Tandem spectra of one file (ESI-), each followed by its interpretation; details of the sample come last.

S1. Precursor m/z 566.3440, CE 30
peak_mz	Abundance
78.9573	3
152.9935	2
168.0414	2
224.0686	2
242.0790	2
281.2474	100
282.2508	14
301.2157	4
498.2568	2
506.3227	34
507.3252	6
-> Fragments are those of a lysophosphatidylcholine. Mass fits LPC 18:1, C26H52NO7P, as [M+HCOO]-. Double-bond position and branching are not determined. RT = 11.5 min.
Peaks: 281.2474: C18H33O2-; 506.3227: C25H49NO7P- (C2H4O2 lost)

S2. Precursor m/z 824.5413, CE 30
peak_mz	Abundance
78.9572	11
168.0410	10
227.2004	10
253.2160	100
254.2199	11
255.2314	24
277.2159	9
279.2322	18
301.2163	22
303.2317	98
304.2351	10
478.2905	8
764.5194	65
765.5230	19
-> Level 3: PC 16:1_20:4 | C44H78NO8P | [M+HCOO]-. Double-bond positions are not determined. RT = 11.5 min.
Peaks: 168.0410: C4H11NO4P-; 227.2004: C14H27O2-; 253.2160: C16H29O2-; 255.2314: C16H31O2-; 277.2159: C18H29O2-; 303.2317: C20H31O2-; 478.2905: C23H45NO7P-; 764.5194: C43H75NO8P- (C2H4O2 lost)

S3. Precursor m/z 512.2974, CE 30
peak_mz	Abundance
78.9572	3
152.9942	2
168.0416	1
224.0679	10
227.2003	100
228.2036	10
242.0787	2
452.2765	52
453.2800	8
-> [M+HCOO]- of LPC 14:0, C22H46NO7P (rule-based lipid annotation). Branching and the place of the chain on the backbone are not determined. RT = 11.7 min.
Peaks: 224.0679: C7H15NO5P-; 227.2003: C14H27O2-; 452.2765: C21H43NO7P- (C2H4O2 lost)

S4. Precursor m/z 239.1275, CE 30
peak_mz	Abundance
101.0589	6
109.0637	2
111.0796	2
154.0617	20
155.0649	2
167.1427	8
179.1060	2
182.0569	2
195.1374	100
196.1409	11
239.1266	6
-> C13H19O4-; most likely C13H20O4 as [M-H]-. No structure assigned. Estimated probability 0.99. RT = 11.7 min.
Peaks: 154.0617: C8H10O3-•; 167.1427: C11H19O- (C2O3 lost); 195.1374: C12H19O2- (CO2 lost); 239.1266: precursor
Possible structures for C13H20O4 [M-H]- (probability): CC(C)CC(=O)C1=C(O)C(CC(C)C)OC1=O, p=0.07; CC(C)(C)C(=O)C1(O)OC(=O)C=C1C(C)(C)C (in silico), p=0.07; none of these, p=0.86

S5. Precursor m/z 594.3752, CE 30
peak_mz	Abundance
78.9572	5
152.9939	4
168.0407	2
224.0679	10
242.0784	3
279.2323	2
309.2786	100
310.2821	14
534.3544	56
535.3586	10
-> LPC 20:1, C28H56NO7P, [M+HCOO]-; lysophosphatidylcholine by its class-specific fragments. RT = 11.7 min.
Peaks: 152.9939: C3H6O5P-; 224.0679: C7H15NO5P-; 309.2786: C20H37O2-; 534.3544: C27H53NO7P- (C2H4O2 lost)

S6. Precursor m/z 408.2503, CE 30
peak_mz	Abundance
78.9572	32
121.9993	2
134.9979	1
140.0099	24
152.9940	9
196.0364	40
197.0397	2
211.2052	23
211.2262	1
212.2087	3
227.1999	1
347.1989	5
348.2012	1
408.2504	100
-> Ion formula C19H39NO6P-; adduct and structure open. Class: Glycerophospholipids. Estimated probability 1.00. RT = 11.8 min.
Peaks: 140.0099: C2H7NO4P-; 152.9940: C3H6O5P-; 196.0364: C5H11NO5P-; 211.2052: C14H27O- (C5H12NO5P lost); 408.2504: precursor

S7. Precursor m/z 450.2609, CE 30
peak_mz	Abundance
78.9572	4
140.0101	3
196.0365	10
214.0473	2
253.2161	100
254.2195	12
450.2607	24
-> [M-H]- of LPE 16:1, C21H42NO7P (rule-based lipid annotation). Double-bond position and branching are not determined. RT = 11.8 min.
Peaks: 196.0365: C5H11NO5P-; 253.2161: C16H29O2- (C5H12NO5P lost); 450.2607: precursor

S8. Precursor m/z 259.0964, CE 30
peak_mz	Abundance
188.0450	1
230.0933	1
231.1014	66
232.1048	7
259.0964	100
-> C15H15O4-; most likely C15H16O4 as [M-H]-. No structure assigned. Estimated probability 1.00. RT = 11.9 min.
Peaks: 231.1014: C14H15O3- (CO lost); 259.0964: precursor
Possible structures for C15H16O4 [M-H]- (probability): Hemigossypol, Cc1cc(O)c2c(C=O)c(O)c(O)c(C(C)C)c2c1, p=0.41; Cc1cc2c(C(C)C)c(O)c(O)cc2c(O)c1C=O, p=0.07; Cc1ccc2c(C=O)c(O)c(O)c(C(C)C)c2c1O, p=0.06; none of these, p=0.46

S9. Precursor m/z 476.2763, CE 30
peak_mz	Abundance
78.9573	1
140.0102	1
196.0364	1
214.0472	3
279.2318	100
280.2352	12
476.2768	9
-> LPE 18:2, C23H44NO7P, [M-H]-; lysophosphatidylethanolamine by its class-specific fragments. The chain is known only by its carbons and double bonds. RT = 11.9 min.
Peaks: 279.2318: C18H31O2- (C5H12NO5P lost); 476.2768: precursor

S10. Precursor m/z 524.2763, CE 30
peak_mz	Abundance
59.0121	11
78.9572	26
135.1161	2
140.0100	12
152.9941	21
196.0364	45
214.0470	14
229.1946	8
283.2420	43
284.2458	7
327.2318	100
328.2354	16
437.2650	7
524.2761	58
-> [M-H]- of LPE 22:6, C27H44NO7P (rule-based lipid annotation). RT = 11.9 min.
Peaks: 140.0100: C2H7NO4P-; 152.9941: C3H6O5P-; 196.0364: C5H11NO5P-; 214.0470: C5H13NO6P-; 229.1946: C17H25-; 283.2420: C21H31-; 524.2761: precursor

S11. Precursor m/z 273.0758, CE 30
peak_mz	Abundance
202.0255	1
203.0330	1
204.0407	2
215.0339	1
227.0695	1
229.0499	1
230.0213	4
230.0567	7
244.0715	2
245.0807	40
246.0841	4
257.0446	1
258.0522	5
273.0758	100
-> C15H13O5-; most likely C15H14O5 as [M-H]-. No structure assigned. Class: Prenol lipids. Estimated probability 1.00. RT = 11.9 min.
Peaks: 230.0567: C13H10O4-•; 245.0807: C14H13O4- (CO lost); 258.0522: C14H10O5-•; 273.0758: precursor
Possible structures for C15H14O5 [M-H]- (probability): Hemigossypolone, CC1=CC(=O)c2c(C=O)c(O)c(O)c(C(C)C)c2C1=O, p=0.43; CC1Oc2c(O)c3c(c(O)c2C1(C)C)C=CC(=O)C3=O, p=0.23; CC1=C(O)c2c(C(C)C)cc(O)c(C=O)c2C(=O)C1=O, p=0.12; none of these, p=0.22

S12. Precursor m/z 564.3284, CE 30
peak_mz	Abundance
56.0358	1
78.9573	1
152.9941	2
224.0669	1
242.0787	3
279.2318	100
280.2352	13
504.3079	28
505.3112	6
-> LPC 18:2, C26H50NO7P, [M+HCOO]-; lysophosphatidylcholine by its class-specific fragments. The chain is known only by its carbons and double bonds. RT = 12.0 min.
Peaks: 279.2318: C18H31O2-

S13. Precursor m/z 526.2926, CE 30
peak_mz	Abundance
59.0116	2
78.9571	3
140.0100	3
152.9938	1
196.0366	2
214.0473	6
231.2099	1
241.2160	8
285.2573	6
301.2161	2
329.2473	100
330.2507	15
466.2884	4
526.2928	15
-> LPE 22:5, C27H46NO7P, [M-H]-; lysophosphatidylethanolamine by its class-specific fragments. RT = 12.0 min.
Peaks: 214.0473: C5H13NO6P-; 241.2160: C15H29O2-; 285.2573: C21H33-; 329.2473: C22H33O2- (C5H12NO5P lost); 526.2928: precursor

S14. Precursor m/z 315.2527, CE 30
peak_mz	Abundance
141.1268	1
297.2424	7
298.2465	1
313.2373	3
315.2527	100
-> Ion formula C18H35O4-; adduct and structure open. May be an in-source fragment. Estimated probability 1.00. RT = 12.0 min.
Peaks: 141.1268: C9H17O- (C9H18O3 lost); 297.2424: C18H33O3- (H2O lost); 315.2527: precursor

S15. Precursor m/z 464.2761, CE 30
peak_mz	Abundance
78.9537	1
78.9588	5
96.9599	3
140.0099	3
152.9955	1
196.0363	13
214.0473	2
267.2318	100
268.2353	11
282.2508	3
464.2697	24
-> Level 3: LPE 17:1 | C22H44NO7P | [M-H]-. RT = 12.1 min.
Peaks: 78.9588: O3P-; 196.0363: C5H11NO5P-; 267.2318: C17H31O2- (C5H12NO5P lost); 464.2697: precursor

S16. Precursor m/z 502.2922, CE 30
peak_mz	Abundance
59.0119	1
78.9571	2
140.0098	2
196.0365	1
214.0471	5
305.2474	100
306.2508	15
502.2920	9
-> Level 3: LPE 20:3 | C25H46NO7P | [M-H]-. RT = 12.2 min.
Peaks: 214.0471: C5H13NO6P-; 305.2474: C20H33O2- (C5H12NO5P lost); 502.2920: precursor

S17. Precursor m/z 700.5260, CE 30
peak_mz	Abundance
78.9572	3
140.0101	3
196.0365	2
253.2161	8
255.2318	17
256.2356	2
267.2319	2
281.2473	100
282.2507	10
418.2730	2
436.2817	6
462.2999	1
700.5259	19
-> C39H75NO7P-; most likely C39H76NO7P as [M-H]-. No structure assigned. Class: Glycerophospholipids. Estimated probability 0.99. RT = 12.2 min.
Peaks: 253.2161: C16H29O2-; 255.2318: C16H31O2-; 281.2473: C18H33O2-; 700.5259: precursor

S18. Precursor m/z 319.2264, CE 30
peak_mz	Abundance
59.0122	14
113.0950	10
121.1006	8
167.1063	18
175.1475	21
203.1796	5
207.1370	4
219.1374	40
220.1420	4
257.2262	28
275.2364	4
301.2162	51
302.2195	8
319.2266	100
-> Ion formula C20H31O3-; adduct and structure open. Class: Fatty Acyls. Estimated probability 1.00. RT = 12.3 min.
Peaks: 121.1006: C9H13- (C11H18O3 lost); 167.1063: C10H15O2- (C10H16O lost); 175.1475: C13H19- (C7H12O3 lost); 203.1796: C15H23- (C5H8O3 lost); 207.1370: C13H19O2- (C7H12O lost); 219.1374: C14H19O2- (C6H12O lost); 257.2262: C19H29- (CH2O3 lost); 275.2364: C19H31O- (CO2 lost); 301.2162: C20H29O2- (H2O lost); 319.2266: precursor

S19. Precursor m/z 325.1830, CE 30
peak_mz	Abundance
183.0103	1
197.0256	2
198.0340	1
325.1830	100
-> C18H29O3S-; most likely C18H30O3S as [M-H]-. No structure assigned. Estimated probability 0.99. RT = 12.5 min.
Peaks: 183.0103: C8H7O3S- (C10H22 lost); 197.0256: C9H9O3S- (C9H20 lost); 198.0340: C9H10O3S-•; 325.1830: precursor
Possible structures for C18H30O3S [M-H]- (probability): 4-dodecan-3-ylbenzenesulfonic acid, CCCCCCCCCC(CC)c1ccc(S(=O)(=O)O)cc1, p=0.28; none of these, p=0.72

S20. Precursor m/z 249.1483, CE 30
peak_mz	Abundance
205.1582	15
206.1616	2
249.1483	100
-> C15H21O3-; most likely C15H22O3 as [M-H]-. No structure assigned. Estimated probability 0.99. RT = 12.6 min.
Peaks: 205.1582: C14H21O- (CO2 lost); 249.1483: precursor

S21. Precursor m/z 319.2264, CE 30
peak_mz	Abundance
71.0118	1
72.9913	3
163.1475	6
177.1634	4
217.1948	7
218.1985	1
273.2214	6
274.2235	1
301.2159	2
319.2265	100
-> Ion formula C20H31O3-; adduct and structure open. Estimated probability 1.00. RT = 12.7 min.
Peaks: 163.1475: C12H19- (C8H12O3 lost); 177.1634: C13H21- (C7H10O3 lost); 217.1948: C16H25- (C4H6O3 lost); 273.2214: C19H29O- (CH2O2 lost); 301.2159: C20H29O2- (H2O lost); 319.2265: precursor

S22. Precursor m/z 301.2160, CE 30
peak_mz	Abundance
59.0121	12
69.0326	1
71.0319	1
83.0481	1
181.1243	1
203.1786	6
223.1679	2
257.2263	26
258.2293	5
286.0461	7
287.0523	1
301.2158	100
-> Ion formula C20H29O2-; adduct and structure open. This ion alone may not settle the call. Estimated probability 0.97. RT = 12.8 min.
Peaks: 203.1786: C15H23- (C5H6O2 lost); 223.1679: C14H23O2- (C6H6 lost); 257.2263: C19H29- (CO2 lost); 301.2158: precursor

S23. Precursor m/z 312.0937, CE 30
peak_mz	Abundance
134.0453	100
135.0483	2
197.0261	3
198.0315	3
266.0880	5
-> Ion formula C11H14N5O6-; adduct and structure open. Class: Purine nucleosides. Estimated probability 1.00. RT = 13.0 min.
Peaks: 266.0880: C10H12N5O4- (CH2O2 lost)

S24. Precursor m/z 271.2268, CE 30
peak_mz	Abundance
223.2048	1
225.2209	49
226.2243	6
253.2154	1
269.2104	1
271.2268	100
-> Ion formula C16H31O3-; adduct and structure open. Class: Fatty Acyls. Estimated probability 1.00. RT = 13.1 min.
Peaks: 225.2209: C15H29O- (CH2O2 lost); 271.2268: precursor

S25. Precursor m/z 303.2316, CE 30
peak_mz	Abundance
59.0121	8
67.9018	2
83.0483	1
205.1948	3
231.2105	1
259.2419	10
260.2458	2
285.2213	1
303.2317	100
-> C20H31O2-; most likely C20H32O2 as [M-H]-. No structure assigned. Estimated probability 0.96. RT = 13.2 min.
Peaks: 205.1948: C15H25- (C5H6O2 lost); 231.2105: C17H27- (C3H4O2 lost); 259.2419: C19H31- (CO2 lost); 285.2213: C20H29O- (H2O lost); 303.2317: precursor

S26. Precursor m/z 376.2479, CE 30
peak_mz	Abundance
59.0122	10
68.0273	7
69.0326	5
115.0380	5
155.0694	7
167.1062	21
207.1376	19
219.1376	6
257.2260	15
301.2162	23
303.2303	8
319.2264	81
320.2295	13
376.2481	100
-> Best ion formula, uncertain: C22H34NO4-. Estimated probability 0.84. RT = 13.2 min.
Peaks: 155.0694: C8H11O3-; 167.1062: C10H15O2-; 207.1376: C13H19O2- (C9H15NO2 lost); 219.1376: C14H19O2- (C8H15NO2 lost); 257.2260: C19H29- (C3H5NO4 lost); 301.2162: C20H29O2- (C2H5NO2 lost); 303.2303: C20H31O2- (C2H3NO2 lost); 319.2264: C20H31O3- (C2H3NO lost); 376.2481: precursor

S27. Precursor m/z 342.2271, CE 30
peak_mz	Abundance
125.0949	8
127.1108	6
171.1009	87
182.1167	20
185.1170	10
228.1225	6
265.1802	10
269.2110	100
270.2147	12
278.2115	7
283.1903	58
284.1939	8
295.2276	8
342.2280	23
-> C18H32NO5-; most likely C18H33NO5 as [M-H]-. No structure assigned. Class: Fatty Acyls. Estimated probability 0.97. RT = 13.2 min.
Peaks: 171.1009: C9H15O3- (C9H17NO2 lost); 182.1167: C10H16NO2- (C8H16O3 lost); 185.1170: C10H17O3- (C8H15NO2 lost); 228.1225: C11H18NO4- (C7H14O lost); 269.2110: C16H29O3- (C2H3NO2 lost); 278.2115: C17H28NO2- (CH2O2 + H2O lost); 283.1903: C16H27O4- (C2H5NO lost); 342.2280: precursor

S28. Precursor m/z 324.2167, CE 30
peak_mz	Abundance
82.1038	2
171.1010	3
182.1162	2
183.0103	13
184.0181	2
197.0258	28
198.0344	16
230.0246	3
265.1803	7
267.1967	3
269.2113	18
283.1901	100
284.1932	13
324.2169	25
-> Ion formula C18H30NO4-; adduct and structure open. This ion alone may not settle the call. Estimated probability 0.97. RT = 13.2 min.
Peaks: 269.2113: C16H29O3- (C2HNO lost); 283.1901: C16H27O4- (C2H3N lost); 324.2169: precursor

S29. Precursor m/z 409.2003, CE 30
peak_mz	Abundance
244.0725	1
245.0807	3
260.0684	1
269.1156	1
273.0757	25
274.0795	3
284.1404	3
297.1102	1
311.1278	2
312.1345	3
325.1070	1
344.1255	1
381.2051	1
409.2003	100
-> C25H29O5-; most likely C25H30O5 as [M-H]-. No structure assigned. Estimated probability 0.98. RT = 13.3 min.
Peaks: 245.0807: C14H13O4- (C11H16O lost); 269.1156: C17H17O3- (C8H12O2 lost); 273.0757: C15H13O5- (C10H16 lost); 284.1404: C18H20O3-•; 297.1102: C18H17O4- (C7H12O lost); 312.1345: C19H20O4-•; 409.2003: precursor
Possible structures for C25H30O5 [M-H]- (probability): CC(C)=CCC1C(C)=CCC2(C)C(=O)c3c(c(C=O)c(O)c(O)c3C(C)C)C(=O)C12, p=0.14; Heliocide H4, CC(C)=CCC1C(C)=CCC2C(=O)c3c(C=O)c(O)c(O)c(C(C)C)c3C(=O)C21C, p=0.09; CC(C)=CCCC1=CCC2(C)C(=O)c3c(c(C=O)c(O)c(O)c3C(C)C)C(=O)C2C1, p=0.09; CC(C)=CCCC1=CCC2C(=O)c3c(C=O)c(O)c(O)c(C(C)C)c3C(=O)C2(C)C1, p=0.09; none of these, p=0.59

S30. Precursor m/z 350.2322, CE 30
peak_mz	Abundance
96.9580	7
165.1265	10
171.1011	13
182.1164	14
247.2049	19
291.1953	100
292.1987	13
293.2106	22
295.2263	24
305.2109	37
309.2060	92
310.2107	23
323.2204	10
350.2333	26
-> C20H32NO4-; most likely C20H33NO4 as [M-H]-. No structure assigned. Estimated probability 0.95. RT = 13.4 min.
Peaks: 165.1265: C11H17O- (C9H15NO3 lost); 171.1011: C9H15O3- (C11H17NO lost); 182.1164: C10H16NO2- (C10H16O2 lost); 247.2049: C17H27O- (C3H5NO3 lost); 291.1953: C18H27O3- (C2H5NO lost); 293.2106: C18H29O3- (C2H3NO lost); 295.2263: C18H31O3- (C2HNO lost); 305.2109: C19H29O3- (CH3NO lost); 309.2060: C18H29O4- (C2H3N lost); 323.2204: C19H31O4- (HCN lost); 350.2333: precursor

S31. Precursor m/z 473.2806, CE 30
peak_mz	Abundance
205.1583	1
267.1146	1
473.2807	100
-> Ion formula C28H42O4P-; adduct and structure open. Estimated probability 0.98. RT = 13.4 min.
Peaks: 205.1583: C14H21O-; 267.1146: C14H20O3P-; 473.2807: precursor

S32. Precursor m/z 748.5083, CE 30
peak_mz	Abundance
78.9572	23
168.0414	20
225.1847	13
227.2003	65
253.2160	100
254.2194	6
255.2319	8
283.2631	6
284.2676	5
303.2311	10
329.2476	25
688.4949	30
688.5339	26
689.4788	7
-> C39H75NO10P-; most likely C38H74NO8P as [M+HCOO]-. No structure assigned. Class: Glycerophospholipids. Estimated probability 0.96. RT = 13.4 min.
Peaks: 168.0414: C4H11NO4P-; 225.1847: C14H25O2-; 227.2003: C14H27O2-; 253.2160: C16H29O2-; 255.2319: C16H31O2-; 283.2631: C18H35O2-; 303.2311: C20H31O2-

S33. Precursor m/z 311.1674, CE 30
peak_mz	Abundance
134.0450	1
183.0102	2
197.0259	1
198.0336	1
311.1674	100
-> Ion formula C17H27O3S-; adduct and structure open. Class: Benzene and substituted derivatives. Estimated probability 0.97. RT = 13.4 min.
Peaks: 183.0102: C8H7O3S- (C9H20 lost); 197.0259: C9H9O3S- (C8H18 lost); 198.0336: C9H10O3S-•; 311.1674: precursor

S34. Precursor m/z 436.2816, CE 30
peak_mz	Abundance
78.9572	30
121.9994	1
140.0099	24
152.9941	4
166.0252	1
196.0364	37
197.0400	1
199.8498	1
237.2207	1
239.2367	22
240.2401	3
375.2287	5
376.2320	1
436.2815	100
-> Ion formula C21H43NO6P-; adduct and structure open. Class: Glycerophospholipids. Estimated probability 1.00. RT = 13.5 min.
Peaks: 140.0099: C2H7NO4P-; 152.9941: C3H6O5P-; 196.0364: C5H11NO5P-; 239.2367: C16H31O- (C5H12NO5P lost); 375.2287: C19H36O5P- (C2H7NO lost); 436.2815: precursor

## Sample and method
Organism: Homo sapiens
Sample metadata: time: 72 h pyruvate deprivation; treatment: nicotinamide 10 mM for 6 h, then pyruvate deprivation; strain: RKO; material: colorectal cancer cells; method: negative mode, HSS T3 reversed phase; genotype: wild type (negative control shRNA)
Study: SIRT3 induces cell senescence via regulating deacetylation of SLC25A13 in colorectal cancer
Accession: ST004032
